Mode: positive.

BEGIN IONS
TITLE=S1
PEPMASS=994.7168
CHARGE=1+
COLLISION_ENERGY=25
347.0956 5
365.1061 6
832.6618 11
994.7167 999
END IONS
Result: Likely formula C54H101NO13 ([M+Na]+, ion C54H101NNaO13+). Likely class: Sphingolipids. (p = 0.97). tR 687 s.

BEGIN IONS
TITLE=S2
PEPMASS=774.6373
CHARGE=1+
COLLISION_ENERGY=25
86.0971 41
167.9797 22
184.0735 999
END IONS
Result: [M+H]+ of PC O-36:1, C44H88NO7P (rule-based lipid annotation). tR 691 s.
Annotated peaks: 86.0971 = C5H12N+ | 184.0735 = C5H15NO4P+

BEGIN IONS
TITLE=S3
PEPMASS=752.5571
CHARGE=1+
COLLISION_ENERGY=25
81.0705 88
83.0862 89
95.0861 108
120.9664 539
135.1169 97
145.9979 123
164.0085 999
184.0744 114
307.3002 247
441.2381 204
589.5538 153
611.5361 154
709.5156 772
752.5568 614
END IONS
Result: The ion is C41H80NNaO7P+. Likely class: Glycerophospholipids. This ion alone may not settle the call. (p = 0.96). tR 694 s.
Annotated peaks: 81.0705 = C6H9+ | 83.0862 = C6H11+ | 95.0861 = C7H11+ | 135.1169 = C10H15+ | 145.9979 = C2H6NNaO3P+ | 164.0085 = C2H8NNaO4P+ | 307.3002 = C21H39O+ | 589.5538 = C37H74NaO3+ | 709.5156 = C39H75NaO7P+ | 752.5568 = precursor

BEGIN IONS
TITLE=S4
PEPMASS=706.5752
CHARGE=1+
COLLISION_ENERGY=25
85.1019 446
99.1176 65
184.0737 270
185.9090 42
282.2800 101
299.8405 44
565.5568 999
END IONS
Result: The ion is C39H81NO7P+. Likely class: Glycerophospholipids. (p = 0.99). tR 695 s.
Annotated peaks: 85.1019 = C6H13+ | 99.1176 = C7H15+ | 184.0737 = C5H15NO4P+ | 282.2800 = C18H36NO+ | 565.5568 = C37H73O3+

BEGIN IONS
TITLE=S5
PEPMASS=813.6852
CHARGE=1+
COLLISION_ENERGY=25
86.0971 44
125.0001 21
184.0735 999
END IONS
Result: [M+H]+ of SM 42:2;O2, C47H93N2O6P. (p = 0.97). tR 702 s.
Annotated peaks: 86.0971 = C5H12N+ | 184.0735 = C5H15NO4P+

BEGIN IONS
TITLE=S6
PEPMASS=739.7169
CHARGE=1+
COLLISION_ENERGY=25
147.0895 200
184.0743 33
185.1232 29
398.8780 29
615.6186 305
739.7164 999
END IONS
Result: Unknown. tR 709 s.

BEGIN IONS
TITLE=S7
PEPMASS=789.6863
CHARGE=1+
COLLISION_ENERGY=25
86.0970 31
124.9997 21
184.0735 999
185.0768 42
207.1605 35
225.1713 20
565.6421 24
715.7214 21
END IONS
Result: Likely formula C45H93N2O6P ([M+H]+, ion C45H94N2O6P+). Likely class: Sphingolipids. (p = 0.92). tR 726 s.
Annotated peaks: 184.0735 = C5H15NO4P+

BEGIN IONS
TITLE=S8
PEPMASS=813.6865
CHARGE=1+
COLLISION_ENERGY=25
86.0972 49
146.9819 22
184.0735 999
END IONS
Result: Likely formula C47H93N2O6P ([M+H]+, ion C47H94N2O6P+). (p = 0.97). tR 731 s.
Annotated peaks: 86.0972 = C5H12N+ | 184.0735 = C5H15NO4P+

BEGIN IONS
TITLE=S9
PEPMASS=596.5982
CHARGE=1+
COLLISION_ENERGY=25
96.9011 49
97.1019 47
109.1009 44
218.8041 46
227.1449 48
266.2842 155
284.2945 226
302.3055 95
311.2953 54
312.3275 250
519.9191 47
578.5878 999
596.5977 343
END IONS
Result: Cer 38:0;O2, C38H77NO3, [M+H]+ (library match). Class: ceramide. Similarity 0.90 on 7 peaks. tR 739 s.
Annotated peaks: 97.1019 = C7H13+ | 109.1009 = C8H13+ | 312.3275 = C20H42NO+ | 578.5878 = C38H76NO2+ | 596.5977 = precursor

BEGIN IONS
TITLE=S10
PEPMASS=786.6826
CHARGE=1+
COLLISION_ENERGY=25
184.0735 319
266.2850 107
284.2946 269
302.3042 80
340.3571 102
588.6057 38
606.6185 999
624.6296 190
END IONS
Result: C46H91NO8, seen as [M+H]+: HexCer 40:0;O2. (hexosylceramide). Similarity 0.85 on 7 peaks. tR 741 s.
Annotated peaks: 184.0735 = C9H12O4+• | 266.2850 = C18H36N+

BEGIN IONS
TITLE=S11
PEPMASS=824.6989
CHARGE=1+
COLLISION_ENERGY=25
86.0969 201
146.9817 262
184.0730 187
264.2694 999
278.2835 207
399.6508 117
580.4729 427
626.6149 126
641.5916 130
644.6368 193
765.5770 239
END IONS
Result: HexCer 18:1;O2/25:1, C49H93NO8, [M+H]+; hexosylceramide by its class-specific fragments. tR 750 s.
Annotated peaks: 264.2694 = C18H34N+ | 580.4729 = C35H64O6+• | 644.6368 = C43H82NO2+

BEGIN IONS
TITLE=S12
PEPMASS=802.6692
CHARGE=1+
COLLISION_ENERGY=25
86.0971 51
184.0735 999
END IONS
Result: Level 3: PC O-38:1 | C46H92NO7P | [M+H]+. tR 759 s.
Annotated peaks: 86.0971 = C5H12N+ | 184.0735 = C5H15NO4P+

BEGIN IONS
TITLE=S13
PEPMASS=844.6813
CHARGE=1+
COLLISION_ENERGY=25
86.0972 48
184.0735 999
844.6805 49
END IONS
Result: Fragments are those of a phosphatidylcholine. Mass fits PC 40:1, C48H94NO8P, as [M+H]+. tR 772 s.
Annotated peaks: 86.0972 = C5H12N+ | 184.0735 = C5H15NO4P+ | 844.6805 = precursor

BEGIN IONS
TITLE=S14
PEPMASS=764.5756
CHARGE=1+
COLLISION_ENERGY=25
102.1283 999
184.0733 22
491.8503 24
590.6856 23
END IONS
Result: Unknown. tR 776 s.

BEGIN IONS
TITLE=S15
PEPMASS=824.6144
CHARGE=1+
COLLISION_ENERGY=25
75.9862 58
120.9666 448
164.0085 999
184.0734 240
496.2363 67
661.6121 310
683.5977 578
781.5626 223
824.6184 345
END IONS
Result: The ion is C45H88NNaO8P+. (p = 0.97). tR 787 s.
Annotated peaks: 164.0085 = C2H8NNaO4P+ | 661.6121 = C41H82NaO4+ | 683.5977 = C43H80NaO4+ | 824.6184 = precursor

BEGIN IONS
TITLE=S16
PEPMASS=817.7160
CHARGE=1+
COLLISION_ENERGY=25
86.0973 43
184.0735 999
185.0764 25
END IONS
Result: SM 42:0;O2, C47H97N2O6P, [M+H]+; sphingomyelin by its class-specific fragments. tR 792 s.
Annotated peaks: 86.0973 = C5H12N+ | 184.0735 = C5H15NO4P+

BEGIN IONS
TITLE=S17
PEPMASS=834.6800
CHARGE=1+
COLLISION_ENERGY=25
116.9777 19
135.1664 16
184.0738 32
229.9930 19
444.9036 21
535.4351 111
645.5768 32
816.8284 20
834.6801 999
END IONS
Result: [M+Na]+ of HexCer 42:1;O2, C48H93NO8. This ion alone may not settle the call. (p = 0.91). tR 792 s.
Annotated peaks: 535.4351 = C31H60NaO5+ | 834.6801 = precursor

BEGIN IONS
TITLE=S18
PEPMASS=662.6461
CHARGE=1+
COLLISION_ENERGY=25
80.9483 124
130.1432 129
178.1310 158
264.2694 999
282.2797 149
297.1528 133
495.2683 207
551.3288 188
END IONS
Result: Fragments are those of a ceramide. Mass fits Cer 18:1;O2/25:1, C43H83NO3, as [M+H]+. tR 809 s.
Annotated peaks: 264.2694 = C18H34N+ | 282.2797 = C18H36NO+

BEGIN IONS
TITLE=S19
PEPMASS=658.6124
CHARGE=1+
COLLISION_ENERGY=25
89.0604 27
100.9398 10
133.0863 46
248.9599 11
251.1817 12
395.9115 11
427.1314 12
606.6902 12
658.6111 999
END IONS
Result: [M+Na]+ of Cer 41:1;O2, C41H81NO3. This ion alone may not settle the call. (p = 0.91). tR 811 s.

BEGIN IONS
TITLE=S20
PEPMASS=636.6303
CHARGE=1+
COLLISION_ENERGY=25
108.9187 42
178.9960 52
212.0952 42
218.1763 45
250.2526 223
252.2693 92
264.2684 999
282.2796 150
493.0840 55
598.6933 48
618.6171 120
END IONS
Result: Fragments are those of a ceramide. Mass fits Cer 18:1;O2/23:0, C41H81NO3, as [M+H]+. tR 812 s.
Annotated peaks: 218.1763 = C11H24NO3+ | 252.2693 = C17H34N+ | 282.2796 = C18H36NO+

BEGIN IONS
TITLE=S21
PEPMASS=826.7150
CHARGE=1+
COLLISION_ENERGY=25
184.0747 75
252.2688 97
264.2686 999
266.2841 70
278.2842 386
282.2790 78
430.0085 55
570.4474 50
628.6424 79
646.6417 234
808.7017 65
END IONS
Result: HexCer 43:1;O2, C49H95NO8, [M+H]+; hexosylceramide by its class-specific fragments. tR 813 s.
Annotated peaks: 252.2688 = C17H34N+ | 628.6424 = C43H82NO+

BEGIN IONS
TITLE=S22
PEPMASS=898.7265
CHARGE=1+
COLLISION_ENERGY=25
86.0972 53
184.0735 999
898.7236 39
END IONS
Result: Likely formula C52H100NO8P ([M+H]+, ion C52H101NO8P+). (p = 0.99). tR 834 s.
Annotated peaks: 86.0972 = C5H12N+ | 184.0735 = C5H15NO4P+ | 898.7236 = precursor

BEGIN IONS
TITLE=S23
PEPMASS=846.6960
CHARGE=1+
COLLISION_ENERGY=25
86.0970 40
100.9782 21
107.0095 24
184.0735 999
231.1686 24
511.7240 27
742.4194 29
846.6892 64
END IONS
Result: phosphatidylcholine; PC 40:0; C48H96NO8P; [M+H]+. tR 836 s.
Annotated peaks: 86.0970 = C5H12N+ | 184.0735 = C5H15NO4P+ | 846.6892 = precursor

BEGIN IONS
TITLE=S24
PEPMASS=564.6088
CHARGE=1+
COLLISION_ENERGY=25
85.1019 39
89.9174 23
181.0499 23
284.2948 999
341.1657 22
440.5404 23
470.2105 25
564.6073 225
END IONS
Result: No confident match or formula. tR 869 s.

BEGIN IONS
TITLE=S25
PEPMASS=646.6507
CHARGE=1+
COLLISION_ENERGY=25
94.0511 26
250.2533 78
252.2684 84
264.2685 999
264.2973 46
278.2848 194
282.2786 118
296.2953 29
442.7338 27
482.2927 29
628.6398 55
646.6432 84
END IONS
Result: Level 3: Cer 18:1;O2/25:0 | C43H85NO3 | [M+H-H2O]+. tR 873 s.
Annotated peaks: 250.2533 = C17H32N+ | 278.2848 = C19H36N+

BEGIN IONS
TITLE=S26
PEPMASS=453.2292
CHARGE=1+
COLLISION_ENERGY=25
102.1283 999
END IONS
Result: Unknown. tR 873 s.

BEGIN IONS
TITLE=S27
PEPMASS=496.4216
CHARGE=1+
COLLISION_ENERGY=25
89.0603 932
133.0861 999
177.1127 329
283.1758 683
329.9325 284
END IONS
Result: Likely formula C26H54O7 ([M+NH4]+, ion C26H58NO7+). Likely class: Organooxygen compounds. (p = 0.91). tR 888 s.
Ranked candidates for C26H54O7 [M+NH4]+: 3,6,9,12,15,18-Hexaoxadotriacontan-1-ol, CCCCCCCCCCCCCCOCCOCCOCCOCCOCCOCCO 30% | CCCCCCCCCCCCC(C)OCCOCCOCCOCCOCCOCCO (in silico) 7% | not listed 63%
Annotated peaks: 283.1758 = C12H27O7+

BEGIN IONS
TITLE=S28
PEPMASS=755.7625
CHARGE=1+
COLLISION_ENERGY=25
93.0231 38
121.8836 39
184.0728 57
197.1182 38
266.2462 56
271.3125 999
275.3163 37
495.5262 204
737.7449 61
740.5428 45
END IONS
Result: Not annotated. tR 889 s.

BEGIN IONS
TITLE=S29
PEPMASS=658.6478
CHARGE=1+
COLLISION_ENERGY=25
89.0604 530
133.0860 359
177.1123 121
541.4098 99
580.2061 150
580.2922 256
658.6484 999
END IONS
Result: Likely formula C42H85NO2 ([M+Na]+, ion C42H85NNaO2+). This ion alone may not settle the call. (p = 0.93). tR 893 s.

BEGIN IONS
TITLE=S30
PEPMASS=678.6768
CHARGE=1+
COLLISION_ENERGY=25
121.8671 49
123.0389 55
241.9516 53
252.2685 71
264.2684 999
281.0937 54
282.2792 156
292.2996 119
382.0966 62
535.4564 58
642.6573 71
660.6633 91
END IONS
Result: ceramide; Cer 18:1;O2/26:0; C44H87NO3; [M+H]+. tR 897 s.
Annotated peaks: 642.6573 = C44H84NO+

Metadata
Organism or sample type: Homo sapiens
MS platform: Thermo Q Exactive Orbitrap
Run details: blank injection
Strain: RCC4
Genotype: control shRNA (shNC)
Material: renal cancer cells
Medium: DMEM with 10% fetal bovine serum
Method: positive ion mode
Extract: methanol-chloroform lipid extraction
Title: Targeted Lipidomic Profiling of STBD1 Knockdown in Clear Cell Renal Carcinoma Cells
